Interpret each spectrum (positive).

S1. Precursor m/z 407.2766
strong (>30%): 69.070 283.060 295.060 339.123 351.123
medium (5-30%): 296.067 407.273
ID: Unassigned. Observed at 13.9 min.

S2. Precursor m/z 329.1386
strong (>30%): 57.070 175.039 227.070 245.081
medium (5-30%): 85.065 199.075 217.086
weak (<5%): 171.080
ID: The ion is C19H21O5+. Observed at 14.0 min.
Peak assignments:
  57.070 = C4H9+
  85.065 = C5H9O+
  171.080 = C12H11O+
  175.039 = C10H7O3+
  199.075 = C13H11O2+
  217.086 = C13H13O3+
  227.070 = C14H11O3+
  245.081 = C14H13O4+ (C5H8O lost)

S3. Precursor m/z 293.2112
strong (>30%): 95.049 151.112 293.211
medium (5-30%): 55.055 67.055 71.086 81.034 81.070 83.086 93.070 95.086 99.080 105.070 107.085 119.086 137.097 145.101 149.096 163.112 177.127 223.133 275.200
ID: The ion is C18H29O3+. Observed at 14.1 min.
Peak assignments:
  55.055 = C4H7+
  67.055 = C5H7+
  71.086 = C5H11+
  81.034 = C5H5O+
  81.070 = C6H9+
  83.086 = C6H11+
  93.070 = C7H9+
  95.049 = C6H7O+
  95.086 = C7H11+
  99.080 = C6H11O+
  105.070 = C8H9+
  107.085 = C8H11+
  119.086 = C9H11+
  137.097 = C9H13O+
  145.101 = C11H13+
  149.096 = C10H13O+
  151.112 = C10H15O+
  163.112 = C11H15O+
  177.127 = C12H17O+
  223.133 = C13H19O3+ (C5H10 lost)
  275.200 = C18H27O2+ (H2O lost)
  293.211 = C18H29O3+ (precursor)

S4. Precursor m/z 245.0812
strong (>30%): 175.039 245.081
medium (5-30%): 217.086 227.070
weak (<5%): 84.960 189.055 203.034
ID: The ion is C14H13O4+. Class: Coumarins and derivatives. Observed at 14.2 min.
Peak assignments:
  175.039 = C10H7O3+ (C4H6O lost)
  189.055 = C11H9O3+ (C3H4O lost)
  203.034 = C11H7O4+ (C3H6 lost)
  217.086 = C13H13O3+ (CO lost)
  227.070 = C14H11O3+ (H2O lost)
  245.081 = C14H13O4+ (precursor)

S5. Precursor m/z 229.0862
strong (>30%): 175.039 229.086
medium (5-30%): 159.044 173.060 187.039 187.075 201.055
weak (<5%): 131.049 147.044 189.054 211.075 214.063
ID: The ion is C14H13O3+. Observed at 14.2 min.
Peak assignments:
  131.049 = C9H7O+ (C5H6O2 lost)
  147.044 = C9H7O2+ (C5H6O lost)
  159.044 = C10H7O2+ (C4H6O lost)
  173.060 = C11H9O2+ (C3H4O lost)
  175.039 = C10H7O3+ (C4H6 lost)
  187.039 = C11H7O3+ (C3H6 lost)
  187.075 = C12H11O2+ (C2H2O lost)
  189.054 = C11H9O3+ (C3H4 lost)
  201.055 = C12H9O3+ (C2H4 lost)
  211.075 = C14H11O2+ (H2O lost)
  229.086 = C14H13O3+ (precursor)

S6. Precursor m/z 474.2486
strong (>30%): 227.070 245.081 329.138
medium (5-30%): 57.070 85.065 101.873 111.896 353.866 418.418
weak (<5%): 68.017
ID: Ion C26H36NO7+, likely [M+NH4]+ of C26H32O7; structure open. Observed at 14.2 min.
Peak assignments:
  57.070 = C4H9+
  85.065 = C5H9O+
  227.070 = C14H11O3+
  245.081 = C14H13O4+
  329.138 = C19H21O5+

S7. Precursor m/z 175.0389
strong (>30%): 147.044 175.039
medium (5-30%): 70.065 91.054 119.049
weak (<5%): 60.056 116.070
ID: Level 4: C10H7O3+. Possibly an in-source product of S4. Observed at 14.2 min.
Peak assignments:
  91.054 = C7H7+ (C3O3 lost)
  119.049 = C8H7O+ (C2O2 lost)
  147.044 = C9H7O2+ (CO lost)
  175.039 = C10H7O3+ (precursor)

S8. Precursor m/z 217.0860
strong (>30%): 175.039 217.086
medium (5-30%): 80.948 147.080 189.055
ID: Best ion formula, uncertain: C13H13O3+. Observed at 14.2 min.
Peak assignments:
  147.080 = C10H11O+ (C3H2O2 lost)
  175.039 = C10H7O3+ (C3H6 lost)
  189.055 = C11H9O3+ (C2H4 lost)
  217.086 = C13H13O3+ (precursor)

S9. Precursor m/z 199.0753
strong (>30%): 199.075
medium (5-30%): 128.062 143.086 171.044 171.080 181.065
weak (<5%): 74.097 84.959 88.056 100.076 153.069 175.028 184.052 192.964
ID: The ion is C13H11O2+. Observed at 14.2 min.
Peak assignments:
  128.062 = C10H8+•
  143.086 = C11H11+ (C2O2 lost)
  153.069 = C12H9+ (CH2O2 lost)
  171.044 = C11H7O2+ (C2H4 lost)
  171.080 = C12H11O+ (CO lost)
  181.065 = C13H9O+ (H2O lost)
  184.052 = C12H8O2+•
  199.075 = C13H11O2+ (precursor)

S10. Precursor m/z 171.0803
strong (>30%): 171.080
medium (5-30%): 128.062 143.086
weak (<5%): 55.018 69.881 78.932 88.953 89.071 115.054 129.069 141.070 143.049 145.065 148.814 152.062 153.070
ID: The ion is C12H11O+. Observed at 14.3 min.
Peak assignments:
  55.018 = C3H3O+
  115.054 = C9H7+ (C3H4O lost)
  128.062 = C10H8+•
  129.069 = C10H9+ (C2H2O lost)
  141.070 = C11H9+ (CH2O lost)
  143.049 = C10H7O+ (C2H4 lost)
  143.086 = C11H11+ (CO lost)
  145.065 = C10H9O+ (C2H2 lost)
  152.062 = C12H8+•
  153.070 = C12H9+ (H2O lost)
  171.080 = C12H11O+ (precursor)

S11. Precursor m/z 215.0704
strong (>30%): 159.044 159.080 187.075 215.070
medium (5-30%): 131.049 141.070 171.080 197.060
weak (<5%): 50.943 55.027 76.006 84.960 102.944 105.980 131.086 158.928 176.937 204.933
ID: Best ion formula, uncertain: C13H11O3+. Observed at 14.3 min.
Peak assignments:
  131.049 = C9H7O+ (C4H4O2 lost)
  131.086 = C10H11+ (C3O3 lost)
  141.070 = C11H9+ (C2H2O3 lost)
  159.044 = C10H7O2+ (C3H4O lost)
  159.080 = C11H11O+ (C2O2 lost)
  171.080 = C12H11O+ (CO2 lost)
  187.075 = C12H11O2+ (CO lost)
  197.060 = C13H9O2+ (H2O lost)
  215.070 = C13H11O3+ (precursor)

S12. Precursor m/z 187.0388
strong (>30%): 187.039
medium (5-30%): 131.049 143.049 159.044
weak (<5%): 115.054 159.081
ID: The ion is C11H7O3+. Observed at 14.3 min.
Peak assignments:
  115.054 = C9H7+ (C2O3 lost)
  131.049 = C9H7O+ (C2O2 lost)
  143.049 = C10H7O+ (CO2 lost)
  159.044 = C10H7O2+ (CO lost)
  187.039 = C11H7O3+ (precursor)

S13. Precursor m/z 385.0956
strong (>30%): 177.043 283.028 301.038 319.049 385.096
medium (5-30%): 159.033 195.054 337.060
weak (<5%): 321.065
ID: Unknown. Observed at 14.3 min.

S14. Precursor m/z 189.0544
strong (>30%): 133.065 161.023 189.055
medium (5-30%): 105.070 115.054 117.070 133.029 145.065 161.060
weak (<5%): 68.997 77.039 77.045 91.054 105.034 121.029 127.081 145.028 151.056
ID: The ion is C11H9O3+. Observed at 14.3 min.
Peak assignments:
  68.997 = C3HO2+
  77.039 = C6H5+
  91.054 = C7H7+ (C4H2O3 lost)
  105.034 = C7H5O+ (C4H4O2 lost)
  105.070 = C8H9+ (C3O3 lost)
  115.054 = C9H7+ (C2H2O3 lost)
  117.070 = C9H9+ (C2O3 lost)
  121.029 = C7H5O2+ (C4H4O lost)
  133.029 = C8H5O2+ (C3H4O lost)
  133.065 = C9H9O+ (C2O2 lost)
  145.028 = C9H5O2+ (C2H4O lost)
  145.065 = C10H9O+ (CO2 lost)
  161.023 = C9H5O3+ (C2H4 lost)
  161.060 = C10H9O2+ (CO lost)
  189.055 = C11H9O3+ (precursor)

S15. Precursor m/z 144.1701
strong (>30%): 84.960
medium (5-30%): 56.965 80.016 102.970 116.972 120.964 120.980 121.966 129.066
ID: Not annotated. Observed at 14.3 min.

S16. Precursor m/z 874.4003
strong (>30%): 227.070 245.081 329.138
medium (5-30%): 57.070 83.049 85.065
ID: The ion is C48H60NO14+. Observed at 14.3 min.
Peak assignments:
  57.070 = C4H9+
  83.049 = C5H7O+
  85.065 = C5H9O+
  227.070 = C14H11O3+
  245.081 = C14H13O4+
  329.138 = C19H21O5+

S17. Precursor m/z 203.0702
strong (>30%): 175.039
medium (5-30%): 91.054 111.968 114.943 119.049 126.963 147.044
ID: The ion is C12H11O3+. Observed at 14.3 min.
Peak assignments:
  91.054 = C7H7+
  119.049 = C8H7O+ (C4H4O2 lost)
  147.044 = C9H7O2+ (C3H4O lost)
  175.039 = C10H7O3+ (C2H4 lost)

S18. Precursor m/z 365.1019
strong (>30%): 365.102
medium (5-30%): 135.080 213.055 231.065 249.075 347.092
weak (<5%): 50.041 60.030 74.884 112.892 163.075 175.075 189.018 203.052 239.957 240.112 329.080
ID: The ion is C21H17O6+. Observed at 14.3 min.
Peak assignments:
  135.080 = C9H11O+
  163.075 = C10H11O2+
  175.075 = C11H11O2+
  213.055 = C13H9O3+
  231.065 = C13H11O4+
  249.075 = C13H13O5+
  347.092 = C21H15O5+ (H2O lost)
  365.102 = C21H17O6+ (precursor)

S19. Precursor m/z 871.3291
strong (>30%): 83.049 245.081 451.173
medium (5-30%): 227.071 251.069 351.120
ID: Unknown. Observed at 14.4 min.

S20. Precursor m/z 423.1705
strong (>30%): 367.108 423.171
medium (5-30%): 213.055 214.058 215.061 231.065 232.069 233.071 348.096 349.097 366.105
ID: No annotation. Observed at 14.4 min.

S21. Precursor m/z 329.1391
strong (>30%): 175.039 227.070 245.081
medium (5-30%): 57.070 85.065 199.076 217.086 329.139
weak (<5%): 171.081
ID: The ion is C19H21O5+. Observed at 14.5 min.
Chance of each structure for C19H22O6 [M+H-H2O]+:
  CC(C)CC(=O)OC1C(O)c2c(ccc3ccc(=O)oc23)OC1(C)C: 0.13
  something else: 0.87
Peak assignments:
  57.070 = C4H9+
  85.065 = C5H9O+
  171.081 = C12H11O+
  175.039 = C10H7O3+
  199.076 = C13H11O2+
  217.086 = C13H13O3+
  227.070 = C14H11O3+
  245.081 = C14H13O4+ (C5H8O lost)
  329.139 = C19H21O5+ (precursor)

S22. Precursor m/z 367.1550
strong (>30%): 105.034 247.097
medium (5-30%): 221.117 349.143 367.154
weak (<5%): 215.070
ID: Ion C22H23O5+, likely [M+H]+ of C22H22O5; structure open. Observed at 14.7 min.
Chance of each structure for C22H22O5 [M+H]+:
  COc1cc2c(c(OC)c1C(=O)CC(=O)c1ccccc1)C=CC(C)(C)O2: 0.07
  COc1cc(C(=O)CC(=O)c2ccccc2)c(OC)c2c1OC(C)(C)C=C2: 0.06
  something else: 0.87
Peak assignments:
  105.034 = C7H5O+
  215.070 = C13H11O3+
  221.117 = C13H17O3+
  247.097 = C14H15O4+
  349.143 = C22H21O4+ (H2O lost)
  367.154 = C22H23O5+ (precursor)

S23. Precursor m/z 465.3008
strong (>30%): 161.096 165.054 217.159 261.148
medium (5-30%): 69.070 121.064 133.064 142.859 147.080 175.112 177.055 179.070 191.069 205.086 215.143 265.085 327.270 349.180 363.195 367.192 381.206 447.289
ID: Best ion formula, uncertain: C30H41O4+. Observed at 14.7 min.
Peak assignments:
  69.070 = C5H9+
  121.064 = C8H9O+
  133.064 = C9H9O+
  147.080 = C10H11O+
  161.096 = C11H13O+
  165.054 = C9H9O3+
  175.112 = C12H15O+
  177.055 = C10H9O3+
  179.070 = C10H11O3+
  191.069 = C11H11O3+
  205.086 = C12H13O3+
  215.143 = C15H19O+
  217.159 = C15H21O+
  261.148 = C16H21O3+
  265.085 = C17H13O3+
  349.180 = C23H25O3+
  363.195 = C24H27O3+
  381.206 = C24H29O4+ (C6H12 lost)
  447.289 = C30H39O3+ (H2O lost)

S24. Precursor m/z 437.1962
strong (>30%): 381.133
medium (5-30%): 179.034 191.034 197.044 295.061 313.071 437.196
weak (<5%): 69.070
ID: Best ion formula, uncertain: C26H29O6+. Observed at 15.1 min.
Peak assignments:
  69.070 = C5H9+
  179.034 = C9H7O4+
  191.034 = C10H7O4+
  197.044 = C9H9O5+
  295.061 = C17H11O5+
  313.071 = C17H13O6+
  381.133 = C22H21O6+ (C4H8 lost)
  437.196 = C26H29O6+ (precursor)

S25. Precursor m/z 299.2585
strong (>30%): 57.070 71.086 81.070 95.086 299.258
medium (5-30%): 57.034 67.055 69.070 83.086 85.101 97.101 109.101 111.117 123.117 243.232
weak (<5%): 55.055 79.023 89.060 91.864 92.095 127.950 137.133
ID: The ion is C18H35O3+. Class: Glycerolipids. Observed at 15.1 min.
Peak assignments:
  55.055 = C4H7+
  57.034 = C3H5O+
  57.070 = C4H9+
  67.055 = C5H7+
  69.070 = C5H9+
  71.086 = C5H11+
  81.070 = C6H9+
  83.086 = C6H11+
  85.101 = C6H13+
  95.086 = C7H11+
  97.101 = C7H13+
  109.101 = C8H13+
  111.117 = C8H15+
  123.117 = C9H15+
  137.133 = C10H17+
  243.232 = C15H31O2+ (C3H4O lost)
  299.258 = C18H35O3+ (precursor)

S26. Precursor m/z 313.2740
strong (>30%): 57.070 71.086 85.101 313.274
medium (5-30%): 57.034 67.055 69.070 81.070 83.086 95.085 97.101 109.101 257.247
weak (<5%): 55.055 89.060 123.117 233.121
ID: The ion is C19H37O3+. Observed at 16.2 min.
Peak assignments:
  55.055 = C4H7+
  57.034 = C3H5O+
  57.070 = C4H9+
  67.055 = C5H7+
  69.070 = C5H9+
  71.086 = C5H11+
  81.070 = C6H9+
  83.086 = C6H11+
  85.101 = C6H13+
  95.085 = C7H11+
  97.101 = C7H13+
  109.101 = C8H13+
  123.117 = C9H15+
  257.247 = C16H33O2+ (C3H4O lost)
  313.274 = C19H37O3+ (precursor)

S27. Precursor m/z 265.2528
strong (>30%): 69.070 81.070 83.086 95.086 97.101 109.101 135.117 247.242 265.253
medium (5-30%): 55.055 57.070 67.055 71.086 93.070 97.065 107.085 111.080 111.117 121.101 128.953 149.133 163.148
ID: The ion is C18H33O+. Observed at 16.3 min.
Peak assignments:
  55.055 = C4H7+
  57.070 = C4H9+
  67.055 = C5H7+
  69.070 = C5H9+
  71.086 = C5H11+
  81.070 = C6H9+
  83.086 = C6H11+
  93.070 = C7H9+
  95.086 = C7H11+
  97.065 = C6H9O+
  97.101 = C7H13+
  107.085 = C8H11+
  109.101 = C8H13+
  111.080 = C7H11O+
  111.117 = C8H15+
  121.101 = C9H13+
  135.117 = C10H15+
  149.133 = C11H17+
  163.148 = C12H19+
  247.242 = C18H31+ (H2O lost)
  265.253 = C18H33O+ (precursor)

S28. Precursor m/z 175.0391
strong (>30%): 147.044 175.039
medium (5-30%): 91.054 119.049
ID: The ion is C10H7O3+. Observed at 16.9 min.
Peak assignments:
  91.054 = C7H7+ (C3O3 lost)
  119.049 = C8H7O+ (C2O2 lost)
  147.044 = C9H7O2+ (CO lost)
  175.039 = C10H7O3+ (precursor)

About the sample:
Acquired on: Q Exactive
Preparation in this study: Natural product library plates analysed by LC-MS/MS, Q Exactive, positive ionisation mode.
Sample: method: Q Exactive, positive mode; material: natural product library plate
Study: NIH NPAC ACONN Natural Products - Q-Exactive - Positive
Keywords: Natural Products
